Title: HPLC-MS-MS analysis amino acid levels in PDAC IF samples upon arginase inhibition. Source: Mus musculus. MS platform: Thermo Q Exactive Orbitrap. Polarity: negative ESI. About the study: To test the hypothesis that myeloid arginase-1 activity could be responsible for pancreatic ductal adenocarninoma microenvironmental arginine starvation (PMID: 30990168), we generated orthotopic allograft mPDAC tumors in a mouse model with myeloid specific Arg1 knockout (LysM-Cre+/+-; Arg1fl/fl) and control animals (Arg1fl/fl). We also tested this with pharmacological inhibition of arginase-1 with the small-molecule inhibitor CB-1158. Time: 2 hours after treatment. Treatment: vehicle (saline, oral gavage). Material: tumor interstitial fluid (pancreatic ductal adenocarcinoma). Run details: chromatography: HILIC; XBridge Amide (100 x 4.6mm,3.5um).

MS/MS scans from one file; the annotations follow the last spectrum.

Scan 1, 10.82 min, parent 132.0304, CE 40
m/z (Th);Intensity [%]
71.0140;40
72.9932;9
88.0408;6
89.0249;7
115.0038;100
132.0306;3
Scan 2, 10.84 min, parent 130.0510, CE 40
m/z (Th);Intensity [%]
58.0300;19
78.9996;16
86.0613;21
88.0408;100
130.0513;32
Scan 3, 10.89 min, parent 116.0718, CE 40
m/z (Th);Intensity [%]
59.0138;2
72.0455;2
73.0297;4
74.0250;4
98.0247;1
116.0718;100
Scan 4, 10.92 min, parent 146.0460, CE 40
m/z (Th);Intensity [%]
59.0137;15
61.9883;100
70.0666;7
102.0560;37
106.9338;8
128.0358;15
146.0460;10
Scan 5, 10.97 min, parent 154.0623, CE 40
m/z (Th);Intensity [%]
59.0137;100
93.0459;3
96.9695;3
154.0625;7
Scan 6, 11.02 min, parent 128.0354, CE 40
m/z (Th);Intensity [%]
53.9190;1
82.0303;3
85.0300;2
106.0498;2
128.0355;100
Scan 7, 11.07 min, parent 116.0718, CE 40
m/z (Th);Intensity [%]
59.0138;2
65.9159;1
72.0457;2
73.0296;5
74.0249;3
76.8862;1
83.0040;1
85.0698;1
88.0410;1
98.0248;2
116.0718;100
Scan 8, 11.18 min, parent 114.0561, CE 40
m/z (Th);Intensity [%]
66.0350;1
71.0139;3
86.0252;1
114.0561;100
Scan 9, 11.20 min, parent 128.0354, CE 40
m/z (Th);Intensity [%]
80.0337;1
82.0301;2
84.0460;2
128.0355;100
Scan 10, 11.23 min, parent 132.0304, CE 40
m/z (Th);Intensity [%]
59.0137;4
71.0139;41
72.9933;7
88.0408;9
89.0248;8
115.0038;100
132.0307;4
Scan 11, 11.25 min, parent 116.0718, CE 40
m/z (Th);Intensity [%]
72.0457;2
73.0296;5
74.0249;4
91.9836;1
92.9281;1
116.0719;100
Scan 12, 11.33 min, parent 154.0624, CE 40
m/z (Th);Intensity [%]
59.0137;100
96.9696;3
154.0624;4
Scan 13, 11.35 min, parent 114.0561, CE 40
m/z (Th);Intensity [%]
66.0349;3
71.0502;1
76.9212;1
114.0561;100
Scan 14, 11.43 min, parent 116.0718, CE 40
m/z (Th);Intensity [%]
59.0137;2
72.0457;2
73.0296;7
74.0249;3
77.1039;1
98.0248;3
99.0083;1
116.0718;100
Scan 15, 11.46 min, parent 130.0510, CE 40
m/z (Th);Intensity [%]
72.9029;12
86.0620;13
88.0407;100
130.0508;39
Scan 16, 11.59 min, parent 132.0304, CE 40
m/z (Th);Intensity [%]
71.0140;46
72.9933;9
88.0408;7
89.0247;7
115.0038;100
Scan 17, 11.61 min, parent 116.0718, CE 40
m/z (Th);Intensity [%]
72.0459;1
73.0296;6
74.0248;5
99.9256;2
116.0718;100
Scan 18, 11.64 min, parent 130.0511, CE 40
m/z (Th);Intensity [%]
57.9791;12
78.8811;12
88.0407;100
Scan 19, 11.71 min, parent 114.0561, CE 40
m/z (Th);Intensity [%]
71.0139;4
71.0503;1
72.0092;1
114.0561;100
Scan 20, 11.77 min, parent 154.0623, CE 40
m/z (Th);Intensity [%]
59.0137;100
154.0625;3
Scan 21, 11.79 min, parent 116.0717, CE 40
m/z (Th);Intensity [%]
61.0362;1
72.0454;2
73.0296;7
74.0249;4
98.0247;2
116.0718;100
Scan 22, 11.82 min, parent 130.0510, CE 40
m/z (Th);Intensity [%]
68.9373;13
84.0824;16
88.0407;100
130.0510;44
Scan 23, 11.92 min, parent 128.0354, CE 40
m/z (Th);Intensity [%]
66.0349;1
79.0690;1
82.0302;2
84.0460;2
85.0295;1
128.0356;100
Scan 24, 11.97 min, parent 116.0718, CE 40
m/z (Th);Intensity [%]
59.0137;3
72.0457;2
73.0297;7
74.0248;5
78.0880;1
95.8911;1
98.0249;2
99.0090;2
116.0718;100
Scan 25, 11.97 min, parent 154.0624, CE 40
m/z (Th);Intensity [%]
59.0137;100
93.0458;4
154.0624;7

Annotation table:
1 (132.0304): Aspartic acid, NC(CC(=O)O)C(=O)O; C4H7NO4, [M-H]-. No standard was run.
Candidates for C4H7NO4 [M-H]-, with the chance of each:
Aspartic acid, NC(CC(=O)O)C(=O)O: 0.95
not listed: 0.05
2 (130.0510): Composition C5H8NO3-; not identified further.
3 (116.0718): Composition C5H10NO2-; not identified further.
4 (146.0460): Composition C5H8NO4-; not identified further.
5 (154.0623): Composition C6H8N3O2-; not identified further. Likely class: Carboxylic acids and derivatives.
6 (128.0354): Composition C5H6NO3-; not identified further.
7 (116.0718): Composition C5H10NO2-; not identified further.
8 (114.0561): Composition C5H8NO2-; not identified further.
9 (128.0354): Composition C5H6NO3-; not identified further.
10 (132.0304): Composition C4H6NO4-; not identified further. Likely class: Carboxylic acids and derivatives.
11 (116.0718): Composition C5H10NO2-; not identified further.
12 (154.0624): Composition C6H8N3O2-; not identified further. Likely class: Carboxylic acids and derivatives.
13 (114.0561): Composition C5H8NO2-; not identified further.
14 (116.0718): Composition C5H10NO2-; not identified further.
15 (130.0510): Composition C5H8NO3-; not identified further.
16 (132.0304): Composition C4H6NO4-; not identified further.
17 (116.0718): Composition C5H10NO2-; not identified further. Likely class: Carboxylic acids and derivatives.
18 (130.0511): Composition C5H8NO3-; not identified further.
19 (114.0561): Likely formula C5H9NO2 ([M-H]-, ion C5H8NO2-).
Candidates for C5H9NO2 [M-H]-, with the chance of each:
4-methylazetidine-2-carboxylic acid, CC1CC(C(=O)O)N1: 0.05
Allylglycine, C=CCC(N)C(=O)O: 0.05
3-aminocyclobutane-1-carboxylic acid, NC1CC(C(=O)O)C1: 0.03
not listed: 0.87
20 (154.0623): Composition C6H8N3O2-; not identified further.
21 (116.0717): Composition C5H10NO2-; not identified further.
22 (130.0510): Composition C5H8NO3-; not identified further. Likely class: Carboxylic acids and derivatives.
23 (128.0354): Composition C5H6NO3-; not identified further.
24 (116.0718): Composition C5H10NO2-; not identified further. Likely class: Carboxylic acids and derivatives.
25 (154.0624): Composition C6H8N3O2-; not identified further.
